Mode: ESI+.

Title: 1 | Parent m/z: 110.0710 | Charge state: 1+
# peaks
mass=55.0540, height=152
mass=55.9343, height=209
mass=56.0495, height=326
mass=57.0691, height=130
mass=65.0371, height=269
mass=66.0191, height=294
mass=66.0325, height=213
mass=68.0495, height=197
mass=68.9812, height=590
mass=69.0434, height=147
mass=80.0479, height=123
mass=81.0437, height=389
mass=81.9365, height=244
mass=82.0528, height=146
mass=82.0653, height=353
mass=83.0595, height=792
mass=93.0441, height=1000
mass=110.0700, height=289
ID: C5H8N3+; most likely C5H7N3 as [M+H]+. No structure assigned. Estimated probability 0.93.
Peak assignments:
  55.0540 C4H7+
  56.0495 C3H6N+
  66.0325 C4H4N+
  68.0495 C4H6N+
  69.0434 C3H5N2+
  81.0437 C4H5N2+
  83.0595 C4H7N2+
  93.0441 C5H5N2+
  110.0700 C5H8N3+ precursor
Possible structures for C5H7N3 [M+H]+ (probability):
  2-(1H-imidazol-5-yl)ethenamine, NC=Cc1cnc[nH]1 (13%)
  3,4-diaminopyridine, N=c1cc[nH]cc1N (5%)
  other (82%)

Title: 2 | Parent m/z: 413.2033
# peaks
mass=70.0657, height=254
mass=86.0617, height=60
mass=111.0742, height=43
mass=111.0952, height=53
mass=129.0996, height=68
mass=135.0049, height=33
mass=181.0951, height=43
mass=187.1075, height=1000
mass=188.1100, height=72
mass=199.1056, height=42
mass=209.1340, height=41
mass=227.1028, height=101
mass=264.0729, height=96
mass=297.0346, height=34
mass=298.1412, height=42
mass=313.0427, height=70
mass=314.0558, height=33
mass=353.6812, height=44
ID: No annotation.

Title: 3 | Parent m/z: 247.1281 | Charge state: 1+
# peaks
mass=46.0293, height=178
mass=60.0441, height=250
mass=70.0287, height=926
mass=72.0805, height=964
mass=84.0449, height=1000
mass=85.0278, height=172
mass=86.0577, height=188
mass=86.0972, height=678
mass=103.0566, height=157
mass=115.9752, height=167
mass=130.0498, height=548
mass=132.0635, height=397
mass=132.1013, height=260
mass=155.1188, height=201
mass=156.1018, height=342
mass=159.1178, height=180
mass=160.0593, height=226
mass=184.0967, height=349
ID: C10H19N2O5+; most likely C10H18N2O5 as [M+H]+. No structure assigned. Estimated probability 0.99.
Peak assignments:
  46.0293 CH4NO+
  60.0441 C2H6NO+
  70.0287 C3H4NO+
  72.0805 C4H10N+
  84.0449 C4H6NO+
  85.0278 C4H5O2+
  86.0972 C5H12N+
  130.0498 C5H8NO3+
  132.1013 C6H14NO2+
  155.1188 C8H15N2O+
  156.1018 C8H14NO2+
  160.0593 C6H10NO4+
  184.0967 C9H14NO3+

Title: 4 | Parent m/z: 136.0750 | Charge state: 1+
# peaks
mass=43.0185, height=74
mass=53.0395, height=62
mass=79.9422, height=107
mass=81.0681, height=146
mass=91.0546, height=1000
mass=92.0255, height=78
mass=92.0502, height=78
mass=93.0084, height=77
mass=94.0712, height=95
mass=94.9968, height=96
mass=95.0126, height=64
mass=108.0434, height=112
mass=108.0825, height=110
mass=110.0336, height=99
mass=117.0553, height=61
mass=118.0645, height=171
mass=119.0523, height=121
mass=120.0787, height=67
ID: Ion formula C8H10NO+; adduct and structure open. Estimated probability 1.00.
Peak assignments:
  43.0185 C2H3O+
  53.0395 C4H5+
  91.0546 C7H7+
  92.0502 C6H6N+
  108.0434 C6H6NO+
  118.0645 C8H8N+

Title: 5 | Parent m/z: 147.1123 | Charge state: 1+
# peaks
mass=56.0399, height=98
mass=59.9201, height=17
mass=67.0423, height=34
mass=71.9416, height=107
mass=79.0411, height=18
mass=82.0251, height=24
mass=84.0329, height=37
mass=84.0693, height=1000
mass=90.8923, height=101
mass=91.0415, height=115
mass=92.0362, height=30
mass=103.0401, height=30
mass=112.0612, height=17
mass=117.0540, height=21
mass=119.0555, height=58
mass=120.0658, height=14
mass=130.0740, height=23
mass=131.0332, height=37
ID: Ion formula C6H15N2O2+; adduct and structure open. Estimated probability 0.95.

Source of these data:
Organism or sample type: Homo sapiens
MS platform: 6545 Q-TOF LC/MS
Study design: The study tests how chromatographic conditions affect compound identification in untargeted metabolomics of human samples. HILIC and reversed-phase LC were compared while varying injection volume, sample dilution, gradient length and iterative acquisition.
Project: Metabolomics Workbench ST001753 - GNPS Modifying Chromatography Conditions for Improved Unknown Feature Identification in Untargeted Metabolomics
Keywords: GNPS
Accession: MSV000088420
